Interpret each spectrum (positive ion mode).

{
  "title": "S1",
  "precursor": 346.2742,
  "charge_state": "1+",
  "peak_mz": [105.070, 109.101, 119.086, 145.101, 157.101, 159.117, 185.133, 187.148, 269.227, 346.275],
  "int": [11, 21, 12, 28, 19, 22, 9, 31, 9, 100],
  "ann": ["C8H9+", "C8H13+", "C9H11+", "", "", "", "", "", "C20H29+", "precursor"]
}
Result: The ion is C22H36NO2+. Confidence 1.00. Elutes at 603 s.

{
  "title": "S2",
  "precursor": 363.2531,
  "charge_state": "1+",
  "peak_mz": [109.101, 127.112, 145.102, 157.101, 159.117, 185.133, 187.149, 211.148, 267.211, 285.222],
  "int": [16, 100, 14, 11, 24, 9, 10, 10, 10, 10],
  "ann": ["C8H13+", "", "", "", "", "", "", "", "", ""]
}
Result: The ion is C22H35O4+. Confidence 1.00. Elutes at 602 s.

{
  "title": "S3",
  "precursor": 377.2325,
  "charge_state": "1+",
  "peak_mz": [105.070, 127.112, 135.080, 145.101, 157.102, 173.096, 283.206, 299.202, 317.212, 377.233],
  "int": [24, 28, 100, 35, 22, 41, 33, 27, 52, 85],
  "ann": ["C8H9+", "", "C9H11O+", "", "", "C12H13O+", "", "", "", "precursor"]
}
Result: The ion is C22H33O5+. Confidence 0.95. Elutes at 601 s.

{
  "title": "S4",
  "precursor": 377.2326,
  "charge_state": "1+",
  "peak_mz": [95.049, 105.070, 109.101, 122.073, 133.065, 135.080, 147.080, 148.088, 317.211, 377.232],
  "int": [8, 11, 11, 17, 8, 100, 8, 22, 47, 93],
  "ann": ["C6H7O+", "C8H9+", "C8H13+", "C8H10O+•", "C9H9O+", "C9H11O+", "C10H11O+", "C10H12O+•", "C20H29O3+", "precursor"]
}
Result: The ion is C22H33O5+. Confidence 0.95. Elutes at 611 s.

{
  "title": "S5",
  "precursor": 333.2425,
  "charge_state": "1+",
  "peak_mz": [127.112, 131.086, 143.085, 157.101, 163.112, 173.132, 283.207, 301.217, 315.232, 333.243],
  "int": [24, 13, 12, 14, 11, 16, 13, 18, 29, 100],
  "ann": ["", "", "", "", "C11H15O+", "", "", "C20H29O2+", "C21H31O2+", "precursor"]
}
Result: The ion is C21H33O3+. Confidence 0.99. Elutes at 606 s.

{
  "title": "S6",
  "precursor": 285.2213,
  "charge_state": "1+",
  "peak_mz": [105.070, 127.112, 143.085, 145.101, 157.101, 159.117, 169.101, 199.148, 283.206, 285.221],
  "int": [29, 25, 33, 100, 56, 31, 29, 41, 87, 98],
  "ann": ["C8H9+", "", "", "", "", "", "", "", "", "precursor"]
}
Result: The ion is C20H29O+. Confidence 1.00. Elutes at 611 s.

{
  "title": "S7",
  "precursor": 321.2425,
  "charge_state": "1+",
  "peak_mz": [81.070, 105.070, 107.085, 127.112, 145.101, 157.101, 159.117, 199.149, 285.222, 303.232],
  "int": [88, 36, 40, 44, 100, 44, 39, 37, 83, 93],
  "ann": ["C6H9+", "C8H9+", "C8H11+", "", "", "", "", "", "C20H29O+", "C20H31O2+"]
}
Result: The ion is C20H33O3+. Confidence 1.00. Elutes at 601 s.

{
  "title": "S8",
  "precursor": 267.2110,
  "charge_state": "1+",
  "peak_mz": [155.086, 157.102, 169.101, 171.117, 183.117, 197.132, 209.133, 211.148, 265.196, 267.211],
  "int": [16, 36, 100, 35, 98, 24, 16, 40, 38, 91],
  "ann": ["C12H11+", "", "", "", "", "", "", "", "", "precursor"]
}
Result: The ion is C20H27+. Confidence 1.00. Elutes at 603 s.

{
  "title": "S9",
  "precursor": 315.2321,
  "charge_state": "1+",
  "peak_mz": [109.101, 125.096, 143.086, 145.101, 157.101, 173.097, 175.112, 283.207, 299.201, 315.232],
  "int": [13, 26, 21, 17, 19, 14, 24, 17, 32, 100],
  "ann": ["C8H13+", "C8H13O+", "", "", "", "C12H13O+", "C12H15O+", "", "C20H27O2+", "precursor"]
}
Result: The ion is C21H31O2+. Confidence 0.99. Elutes at 605 s.

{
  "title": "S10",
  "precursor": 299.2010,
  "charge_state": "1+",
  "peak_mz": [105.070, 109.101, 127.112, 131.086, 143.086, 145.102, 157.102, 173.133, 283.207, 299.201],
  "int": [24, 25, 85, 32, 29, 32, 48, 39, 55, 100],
  "ann": ["C8H9+", "C8H13+", "", "", "", "", "", "", "", "precursor"]
}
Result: The ion is C20H27O2+. Confidence 0.99. Elutes at 594 s.

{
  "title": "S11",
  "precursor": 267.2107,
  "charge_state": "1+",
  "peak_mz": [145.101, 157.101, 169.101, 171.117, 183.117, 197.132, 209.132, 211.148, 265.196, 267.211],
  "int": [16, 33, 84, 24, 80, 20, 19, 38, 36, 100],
  "ann": ["", "", "", "", "", "", "C16H17+", "", "", "precursor"]
}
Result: The ion is C20H27+. Confidence 1.00. Elutes at 604 s.

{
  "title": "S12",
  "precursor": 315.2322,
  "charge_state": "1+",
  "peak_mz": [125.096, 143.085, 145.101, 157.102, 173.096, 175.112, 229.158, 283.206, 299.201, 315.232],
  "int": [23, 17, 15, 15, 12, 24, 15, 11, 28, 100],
  "ann": ["C8H13O+", "", "", "", "C12H13O+", "C12H15O+", "C16H21O+", "C20H27O+", "C20H27O2+", "precursor"]
}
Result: The ion is C21H31O2+. Confidence 0.99. Elutes at 608 s.

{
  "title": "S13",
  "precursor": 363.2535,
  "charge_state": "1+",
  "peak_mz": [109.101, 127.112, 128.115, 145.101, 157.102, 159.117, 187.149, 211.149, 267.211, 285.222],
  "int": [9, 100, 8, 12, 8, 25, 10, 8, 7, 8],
  "ann": ["C8H13+", "", "", "", "", "", "", "", "C20H27+", "C20H29O+"]
}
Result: The ion is C22H35O4+. Confidence 1.00. Elutes at 598 s.

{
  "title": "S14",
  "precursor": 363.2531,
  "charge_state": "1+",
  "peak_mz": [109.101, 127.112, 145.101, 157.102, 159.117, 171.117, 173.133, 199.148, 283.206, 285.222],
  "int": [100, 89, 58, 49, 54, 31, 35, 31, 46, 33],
  "ann": ["C8H13+", "", "", "", "", "", "", "", "C20H27O+", "C20H29O+"]
}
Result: The ion is C22H35O4+. Confidence 1.00. Elutes at 608 s.

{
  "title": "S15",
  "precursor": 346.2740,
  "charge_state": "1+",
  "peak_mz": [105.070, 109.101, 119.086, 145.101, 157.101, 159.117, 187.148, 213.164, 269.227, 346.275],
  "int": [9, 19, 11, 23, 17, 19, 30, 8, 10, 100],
  "ann": ["C8H9+", "C8H13+", "C9H11+", "", "", "", "", "C16H21+", "C20H29+", "precursor"]
}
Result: The ion is C22H36NO2+. Confidence 1.00. Elutes at 601 s.

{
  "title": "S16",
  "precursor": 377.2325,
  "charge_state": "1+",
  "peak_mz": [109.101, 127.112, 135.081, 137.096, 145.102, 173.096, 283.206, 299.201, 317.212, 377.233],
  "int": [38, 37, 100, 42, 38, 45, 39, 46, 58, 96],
  "ann": ["C8H13+", "", "C9H11O+", "C9H13O+", "", "C12H13O+", "C20H27O+", "C20H27O2+", "", "precursor"]
}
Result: The ion is C22H33O5+. Confidence 1.00. Elutes at 597 s.

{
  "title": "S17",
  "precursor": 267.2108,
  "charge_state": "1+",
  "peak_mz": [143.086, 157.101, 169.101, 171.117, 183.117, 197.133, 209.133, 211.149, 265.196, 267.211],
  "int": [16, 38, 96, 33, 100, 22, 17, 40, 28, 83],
  "ann": ["", "", "", "", "", "", "C16H17+", "", "", "precursor"]
}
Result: The ion is C20H27+. Confidence 1.00. Elutes at 602 s.

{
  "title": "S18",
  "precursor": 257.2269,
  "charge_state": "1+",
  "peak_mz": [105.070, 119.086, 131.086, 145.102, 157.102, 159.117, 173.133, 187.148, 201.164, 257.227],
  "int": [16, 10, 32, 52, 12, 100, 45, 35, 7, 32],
  "ann": ["C8H9+", "C9H11+", "", "", "", "", "", "", "", "precursor"]
}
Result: The ion is C19H29+. Confidence 0.98. Elutes at 598 s.

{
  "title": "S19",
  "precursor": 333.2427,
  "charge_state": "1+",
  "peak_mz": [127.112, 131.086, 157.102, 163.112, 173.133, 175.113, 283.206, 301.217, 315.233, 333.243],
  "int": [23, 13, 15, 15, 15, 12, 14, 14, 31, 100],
  "ann": ["", "", "", "C11H15O+", "", "", "C20H27O+", "", "C21H31O2+", "precursor"]
}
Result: The ion is C21H33O3+. Confidence 0.99. Elutes at 600 s.

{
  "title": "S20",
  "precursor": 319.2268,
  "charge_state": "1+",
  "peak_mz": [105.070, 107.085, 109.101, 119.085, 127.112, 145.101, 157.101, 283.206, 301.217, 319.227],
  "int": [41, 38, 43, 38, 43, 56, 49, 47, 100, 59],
  "ann": ["C8H9+", "C8H11+", "C8H13+", "C9H11+", "", "", "", "", "C20H29O2+", "precursor"]
}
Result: The ion is C20H31O3+. Confidence 1.00. Elutes at 607 s.

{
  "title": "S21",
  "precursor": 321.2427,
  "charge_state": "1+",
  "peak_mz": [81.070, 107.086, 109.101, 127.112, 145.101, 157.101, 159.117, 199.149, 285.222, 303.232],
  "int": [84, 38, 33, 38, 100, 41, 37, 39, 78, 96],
  "ann": ["C6H9+", "C8H11+", "C8H13+", "", "", "", "", "", "C20H29O+", "C20H31O2+"]
}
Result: The ion is C20H33O3+. Confidence 1.00. Elutes at 599 s.

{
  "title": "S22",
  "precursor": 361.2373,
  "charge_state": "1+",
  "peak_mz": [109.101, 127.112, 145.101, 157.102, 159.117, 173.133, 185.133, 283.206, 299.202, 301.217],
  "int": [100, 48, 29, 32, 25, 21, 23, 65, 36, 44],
  "ann": ["C8H13+", "", "", "", "", "", "", "C20H27O+", "", "C20H29O2+"]
}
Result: The ion is C22H33O4+. Confidence 1.00. Elutes at 607 s.

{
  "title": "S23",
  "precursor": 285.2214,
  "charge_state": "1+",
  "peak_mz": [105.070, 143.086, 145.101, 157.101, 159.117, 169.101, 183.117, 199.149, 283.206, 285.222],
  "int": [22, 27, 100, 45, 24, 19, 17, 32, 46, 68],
  "ann": ["C8H9+", "", "", "", "", "", "", "", "", "precursor"]
}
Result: The ion is C20H29O+. Confidence 1.00. Elutes at 595 s.

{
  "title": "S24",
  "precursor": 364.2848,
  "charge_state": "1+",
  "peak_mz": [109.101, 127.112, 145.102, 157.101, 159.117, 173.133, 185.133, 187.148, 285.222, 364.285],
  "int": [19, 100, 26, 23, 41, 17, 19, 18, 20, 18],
  "ann": ["C8H13+", "", "", "", "", "", "", "", "C20H29O+", "precursor"]
}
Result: The ion is C22H38NO3+. Confidence 0.96. Elutes at 596 s.

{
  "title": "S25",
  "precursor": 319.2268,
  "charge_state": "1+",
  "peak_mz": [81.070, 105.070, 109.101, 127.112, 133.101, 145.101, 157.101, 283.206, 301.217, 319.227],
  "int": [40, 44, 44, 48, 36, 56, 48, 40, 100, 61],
  "ann": ["C6H9+", "C8H9+", "C8H13+", "", "", "", "", "C20H27O+", "C20H29O2+", "precursor"]
}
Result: The ion is C20H31O3+. Confidence 1.00. Elutes at 606 s.

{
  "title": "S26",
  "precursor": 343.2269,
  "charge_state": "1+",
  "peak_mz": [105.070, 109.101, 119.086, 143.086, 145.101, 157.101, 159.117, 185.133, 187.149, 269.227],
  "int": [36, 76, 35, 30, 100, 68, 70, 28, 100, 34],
  "ann": ["C8H9+", "C8H13+", "C9H11+", "", "", "", "", "", "", ""]
}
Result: The ion is C22H31O3+. Confidence 1.00. Elutes at 597 s.

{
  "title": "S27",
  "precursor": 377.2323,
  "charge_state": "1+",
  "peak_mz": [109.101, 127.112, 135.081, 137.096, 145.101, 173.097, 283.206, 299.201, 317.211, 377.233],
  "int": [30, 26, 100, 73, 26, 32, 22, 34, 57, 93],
  "ann": ["C8H13+", "", "C9H11O+", "C9H13O+", "", "C12H13O+", "C20H27O+", "C20H27O2+", "C20H29O3+", "precursor"]
}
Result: The ion is C22H33O5+. Confidence 1.00. Elutes at 595 s.

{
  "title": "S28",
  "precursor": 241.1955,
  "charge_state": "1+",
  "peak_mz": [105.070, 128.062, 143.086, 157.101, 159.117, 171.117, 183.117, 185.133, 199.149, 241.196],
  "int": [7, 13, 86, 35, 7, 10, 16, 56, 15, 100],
  "ann": ["C8H9+", "C10H8+•", "", "", "", "", "", "", "", "precursor"]
}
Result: The ion is C18H25+. Confidence 0.99. Elutes at 606 s.

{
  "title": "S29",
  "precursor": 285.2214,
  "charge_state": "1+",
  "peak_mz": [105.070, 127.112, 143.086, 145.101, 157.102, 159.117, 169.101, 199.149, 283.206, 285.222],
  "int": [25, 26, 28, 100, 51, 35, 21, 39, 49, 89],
  "ann": ["C8H9+", "", "", "", "", "", "", "", "", "precursor"]
}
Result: The ion is C20H29O+. Confidence 1.00. Elutes at 596 s.

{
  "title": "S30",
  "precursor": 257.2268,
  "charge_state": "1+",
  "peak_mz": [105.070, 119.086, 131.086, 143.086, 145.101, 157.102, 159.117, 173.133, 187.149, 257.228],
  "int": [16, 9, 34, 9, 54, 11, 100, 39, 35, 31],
  "ann": ["C8H9+", "C9H11+", "", "", "", "", "", "", "", "precursor"]
}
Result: The ion is C19H29+. Confidence 0.98. Elutes at 597 s.

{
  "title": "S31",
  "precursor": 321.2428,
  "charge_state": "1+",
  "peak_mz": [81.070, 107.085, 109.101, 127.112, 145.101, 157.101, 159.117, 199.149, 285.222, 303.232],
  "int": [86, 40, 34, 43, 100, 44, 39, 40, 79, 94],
  "ann": ["C6H9+", "C8H11+", "C8H13+", "", "", "", "", "", "C20H29O+", "C20H31O2+"]
}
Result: The ion is C20H33O3+. Confidence 1.00. Elutes at 598 s.

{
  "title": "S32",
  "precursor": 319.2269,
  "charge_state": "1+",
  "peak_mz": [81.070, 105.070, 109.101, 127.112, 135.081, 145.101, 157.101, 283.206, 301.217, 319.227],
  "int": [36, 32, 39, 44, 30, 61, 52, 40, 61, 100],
  "ann": ["C6H9+", "C8H9+", "C8H13+", "", "C9H11O+", "", "", "C20H27O+", "C20H29O2+", "precursor"]
}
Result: The ion is C20H31O3+. Confidence 1.00. Elutes at 595 s.

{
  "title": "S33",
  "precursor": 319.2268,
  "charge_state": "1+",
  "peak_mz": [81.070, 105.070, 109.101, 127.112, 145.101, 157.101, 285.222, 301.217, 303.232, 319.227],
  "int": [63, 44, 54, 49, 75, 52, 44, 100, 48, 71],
  "ann": ["C6H9+", "C8H9+", "C8H13+", "", "", "", "", "C20H29O2+", "", "precursor"]
}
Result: Ion formula probably C20H31O3+. Confidence 0.79. Elutes at 604 s.

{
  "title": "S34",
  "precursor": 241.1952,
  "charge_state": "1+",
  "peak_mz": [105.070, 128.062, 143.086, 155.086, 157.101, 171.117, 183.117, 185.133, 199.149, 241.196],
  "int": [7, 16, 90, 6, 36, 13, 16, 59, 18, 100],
  "ann": ["C8H9+", "C10H8+•", "", "C12H11+", "", "", "", "", "", "precursor"]
}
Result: The ion is C18H25+. Confidence 0.99. Elutes at 607 s.

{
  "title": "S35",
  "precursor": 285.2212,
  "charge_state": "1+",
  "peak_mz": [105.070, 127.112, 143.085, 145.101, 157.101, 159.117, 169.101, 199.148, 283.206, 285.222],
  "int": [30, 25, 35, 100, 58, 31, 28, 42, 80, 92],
  "ann": ["C8H9+", "", "", "", "", "", "", "", "", "precursor"]
}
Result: The ion is C20H29O+. Confidence 1.00. Elutes at 610 s.

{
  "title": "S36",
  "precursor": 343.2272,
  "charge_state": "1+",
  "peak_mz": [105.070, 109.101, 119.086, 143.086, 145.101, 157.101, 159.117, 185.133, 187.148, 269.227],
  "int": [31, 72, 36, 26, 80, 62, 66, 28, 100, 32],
  "ann": ["C8H9+", "C8H13+", "C9H11+", "", "", "", "", "", "", "C20H29+"]
}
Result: The ion is C22H31O3+. Confidence 1.00. Elutes at 596 s.

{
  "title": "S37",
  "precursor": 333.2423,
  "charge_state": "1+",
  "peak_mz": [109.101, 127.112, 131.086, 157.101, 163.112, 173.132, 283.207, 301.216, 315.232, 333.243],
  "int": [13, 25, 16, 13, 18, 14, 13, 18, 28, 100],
  "ann": ["C8H13+", "", "", "", "C11H15O+", "", "", "C20H29O2+", "C21H31O2+", "precursor"]
}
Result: The ion is C21H33O3+. Confidence 0.99. Elutes at 604 s.

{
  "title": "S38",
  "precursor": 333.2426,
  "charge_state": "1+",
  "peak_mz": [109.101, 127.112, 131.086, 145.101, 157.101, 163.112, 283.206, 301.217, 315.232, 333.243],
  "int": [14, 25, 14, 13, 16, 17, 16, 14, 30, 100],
  "ann": ["C8H13+", "", "", "", "", "C11H15O+", "", "C20H29O2+", "C21H31O2+", "precursor"]
}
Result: The ion is C21H33O3+. Confidence 0.99. Elutes at 603 s.

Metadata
Organism or sample type: Dictyota pinnatifida
Instrument: impact II
Preparation in this study: Organic extracts (MeOH; BuOH and EtOAc fractions of Dichothrix) analyzed by LC-MS/MS on a Bruker impact II.
Project: Sea Urchin Feeding studies
